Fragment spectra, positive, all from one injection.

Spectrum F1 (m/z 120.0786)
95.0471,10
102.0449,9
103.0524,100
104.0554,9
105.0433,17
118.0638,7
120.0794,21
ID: Composition C8H10N+; not identified further. (p = 0.92). It comes off at 258 s.

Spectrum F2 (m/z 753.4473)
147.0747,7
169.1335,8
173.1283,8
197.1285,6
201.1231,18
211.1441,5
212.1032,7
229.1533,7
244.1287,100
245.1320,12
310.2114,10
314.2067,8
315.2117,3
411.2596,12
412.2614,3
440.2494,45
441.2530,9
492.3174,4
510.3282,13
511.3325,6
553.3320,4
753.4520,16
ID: Main product ions: 229.1533 C11H21N2O3+, 201.1231 C9H17N2O3+, 173.1283 C8H17N2O2+, 169.1335 C9H17N2O+, 147.0747 C5H11N2O3+. C35H61N8O10+; most likely C35H60N8O10 as [M+H]+. No structure assigned. Class: Polypeptides. (p = 0.93). It comes off at 289 s.

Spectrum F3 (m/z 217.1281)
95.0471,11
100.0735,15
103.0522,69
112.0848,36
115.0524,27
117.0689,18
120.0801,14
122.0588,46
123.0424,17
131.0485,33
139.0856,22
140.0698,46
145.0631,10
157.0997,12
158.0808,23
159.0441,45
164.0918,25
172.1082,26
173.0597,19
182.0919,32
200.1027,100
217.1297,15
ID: Ion formula probably C8H17N4O3+. (p = 0.70). It comes off at 298 s.

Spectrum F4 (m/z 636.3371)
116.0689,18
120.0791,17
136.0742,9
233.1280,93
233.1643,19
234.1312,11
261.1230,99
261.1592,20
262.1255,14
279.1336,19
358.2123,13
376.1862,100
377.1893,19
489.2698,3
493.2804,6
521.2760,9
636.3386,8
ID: Assigned ions: 233.1643 C14H21N2O+, 136.0742 C8H10NO+, 120.0791 C8H10N+, 116.0689 C5H10NO2+. C34H46N5O7+; most likely C34H45N5O7 as [M+H]+. No structure assigned. (p = 1.00). It comes off at 318 s.
Ranked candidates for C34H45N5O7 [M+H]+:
  0.07 CCC(C)C(NC(=O)C(N)Cc1ccccc1)C(=O)N1CCCC1C(=O)NC(Cc1ccc(O)cc1)C(=O)N1CCCC1C(=O)O (in silico)
  0.05 CC(C)CC(NC(=O)C(N)Cc1ccccc1)C(=O)N1CCCC1C(=O)NC(Cc1ccc(O)cc1)C(=O)N1CCCC1C(=O)O (in silico)
  0.88 none of these

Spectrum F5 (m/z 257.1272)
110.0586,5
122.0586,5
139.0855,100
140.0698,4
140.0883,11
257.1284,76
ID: Composition C15H17N2O2+; not identified further. (p = 0.99). It comes off at 320 s.

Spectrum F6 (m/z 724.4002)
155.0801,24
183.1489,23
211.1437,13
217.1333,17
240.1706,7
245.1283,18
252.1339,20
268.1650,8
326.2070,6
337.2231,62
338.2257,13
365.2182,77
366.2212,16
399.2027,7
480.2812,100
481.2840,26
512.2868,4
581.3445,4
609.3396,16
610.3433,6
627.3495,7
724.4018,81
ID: Main product ions: 627.3495 C32H47N6O7+, 217.1333 C13H17N2O+, 183.1489 C10H19N2O+, 155.0801 C7H11N2O2+. C37H54N7O8+; most likely C37H53N7O8 as [M+H]+. No structure assigned. Class: Polypeptides. (p = 0.99). It comes off at 323 s.
Ranked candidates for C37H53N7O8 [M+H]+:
  0.15 CCC(C)C(NC(=O)C1CCCN1C(=O)CNC(=O)C1CCCN1C(=O)C(Cc1ccccc1)NC(=O)C1CCCN1)C(=O)N1CCCC1C(=O)O (in silico)
  0.03 CC(C)CC(NC(=O)C1CCCN1C(=O)CNC(=O)C1CCCN1C(=O)C(Cc1ccccc1)NC(=O)C1CCCN1)C(=O)N1CCCC1C(=O)O (in silico)
  0.82 none of these

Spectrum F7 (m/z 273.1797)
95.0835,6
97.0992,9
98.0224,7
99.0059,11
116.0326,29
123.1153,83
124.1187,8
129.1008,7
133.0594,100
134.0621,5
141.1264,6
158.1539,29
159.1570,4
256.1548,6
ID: C13H25N2O4+; most likely C13H24N2O4 as [M+H]+. No structure assigned. Class: Carboxylic acids and derivatives. (p = 1.00). It comes off at 388 s.
Ranked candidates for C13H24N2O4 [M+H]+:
  0.13 CC(C)CCCCCC(=O)NC(CC(N)=O)C(=O)O (in silico)
  0.87 none of these

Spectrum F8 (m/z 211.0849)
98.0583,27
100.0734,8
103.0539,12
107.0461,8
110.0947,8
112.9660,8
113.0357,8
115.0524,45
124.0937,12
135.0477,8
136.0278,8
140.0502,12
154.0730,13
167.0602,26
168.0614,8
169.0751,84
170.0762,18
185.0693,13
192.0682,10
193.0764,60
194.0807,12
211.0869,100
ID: Peaks explained: 193.0764 C13H9N2+, 169.0751 C11H9N2+, 115.0524 C9H7+. C13H11N2O+; most likely C13H10N2O as [M+H]+. No structure assigned. (p = 0.82). It comes off at 428 s.
Ranked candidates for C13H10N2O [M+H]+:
  0.35 1-acetyl beta carboline, CC(=O)c1nccc2c1[nH]c1ccccc12
  0.65 none of these

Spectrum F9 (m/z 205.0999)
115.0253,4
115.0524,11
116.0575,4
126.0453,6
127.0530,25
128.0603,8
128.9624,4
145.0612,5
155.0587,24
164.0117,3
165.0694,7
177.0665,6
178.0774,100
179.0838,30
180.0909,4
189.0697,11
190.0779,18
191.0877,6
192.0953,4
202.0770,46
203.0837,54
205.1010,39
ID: Fragments: 189.0697 C15H9+, 179.0838 C14H11+, 127.0530 C10H7+, 115.0524 C9H7+. Ion formula probably C16H13+. (p = 0.67). It comes off at 510 s.

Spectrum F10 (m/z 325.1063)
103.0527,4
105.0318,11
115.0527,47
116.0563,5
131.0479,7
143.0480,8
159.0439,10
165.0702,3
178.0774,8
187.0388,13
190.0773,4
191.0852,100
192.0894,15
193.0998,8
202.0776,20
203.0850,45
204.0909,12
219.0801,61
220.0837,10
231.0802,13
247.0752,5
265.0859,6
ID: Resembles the [M+H]+ spectrum of Butyrolactone II (COC(=O)C1(Cc2ccc(O)cc2)OC(=O)C(O)=C1c1ccc(O)cc1, m/z 357.0969); the precursor differs by -O2. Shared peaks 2, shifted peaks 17. Likely C19H16O5, observed as [M+H]+. The scaffold is a hypothesis. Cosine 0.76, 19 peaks. It comes off at 525 s.

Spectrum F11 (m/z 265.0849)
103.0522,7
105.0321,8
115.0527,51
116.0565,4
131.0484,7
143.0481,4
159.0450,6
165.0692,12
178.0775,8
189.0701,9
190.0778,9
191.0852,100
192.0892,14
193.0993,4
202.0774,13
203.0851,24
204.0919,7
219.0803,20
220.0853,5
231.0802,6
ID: Peaks explained: 203.0851 C16H11+, 191.0852 C15H11+, 115.0527 C9H7+. Composition C17H13O3+; not identified further. (p = 1.00). It comes off at 527 s.

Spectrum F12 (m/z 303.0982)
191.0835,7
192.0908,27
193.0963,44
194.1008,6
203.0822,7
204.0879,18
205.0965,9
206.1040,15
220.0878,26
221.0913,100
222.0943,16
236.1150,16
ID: Composition C18H16NaO3+; not identified further. Another ion of the same compound would help confirm this. (p = 0.95). It comes off at 561 s.

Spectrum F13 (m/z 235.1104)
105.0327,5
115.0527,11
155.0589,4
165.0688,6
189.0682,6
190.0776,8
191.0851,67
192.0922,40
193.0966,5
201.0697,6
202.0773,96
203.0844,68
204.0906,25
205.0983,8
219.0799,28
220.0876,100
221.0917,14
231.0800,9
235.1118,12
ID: Fragments: 203.0844 C16H11+, 191.0851 C15H11+. Composition C17H15O+; not identified further. (p = 1.00). It comes off at 562 s.

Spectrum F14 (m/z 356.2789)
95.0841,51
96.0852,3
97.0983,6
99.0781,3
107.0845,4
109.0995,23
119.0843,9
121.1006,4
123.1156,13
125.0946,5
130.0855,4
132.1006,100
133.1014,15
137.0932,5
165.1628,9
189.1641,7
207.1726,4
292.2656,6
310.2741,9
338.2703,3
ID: Main product ions: 132.1006 C6H14NO2+, 109.0995 C8H13+, 95.0841 C7H11+. C20H38NO4+; most likely C20H37NO4 as [M+H]+. No structure assigned. Class: Carboxylic acids and derivatives. (p = 0.96). It comes off at 603 s.

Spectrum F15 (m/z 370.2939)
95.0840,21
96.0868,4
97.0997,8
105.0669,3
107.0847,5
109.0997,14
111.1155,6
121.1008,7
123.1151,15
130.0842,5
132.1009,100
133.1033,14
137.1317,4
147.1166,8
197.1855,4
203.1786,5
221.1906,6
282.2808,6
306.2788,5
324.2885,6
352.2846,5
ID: Peaks explained: 132.1009 C6H14NO2+, 123.1151 C9H15+, 95.0840 C7H11+. Ion formula probably C21H40NO4+. Class: Carboxylic acids and derivatives. (p = 0.80). It comes off at 629 s.

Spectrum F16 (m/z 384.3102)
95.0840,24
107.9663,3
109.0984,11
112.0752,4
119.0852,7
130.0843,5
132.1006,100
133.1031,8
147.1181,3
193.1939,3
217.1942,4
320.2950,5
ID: Ion formula probably C22H42NO4+. Class: Carboxylic acids and derivatives. (p = 0.89). It comes off at 663 s.

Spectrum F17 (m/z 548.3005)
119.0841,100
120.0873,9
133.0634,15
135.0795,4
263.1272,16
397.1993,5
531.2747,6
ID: Precursor ion composition C22H42N7O9+; no structure assigned. It comes off at 751 s.

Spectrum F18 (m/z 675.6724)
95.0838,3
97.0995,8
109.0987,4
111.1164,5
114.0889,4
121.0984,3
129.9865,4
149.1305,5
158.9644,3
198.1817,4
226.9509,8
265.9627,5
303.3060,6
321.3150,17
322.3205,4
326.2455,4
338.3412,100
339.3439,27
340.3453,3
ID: Composition C44H87N2O2+; not identified further. Class: Fatty Acyls. (p = 0.99). It comes off at 859 s.

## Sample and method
Organism: Xenorhabdus
Mass spectrometer: impact
Study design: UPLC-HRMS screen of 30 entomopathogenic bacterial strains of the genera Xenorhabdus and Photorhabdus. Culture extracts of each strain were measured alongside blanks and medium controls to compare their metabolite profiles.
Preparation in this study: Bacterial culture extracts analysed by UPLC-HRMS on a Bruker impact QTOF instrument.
Data set: Xenorhabdus Photorhabdus GoetheUni
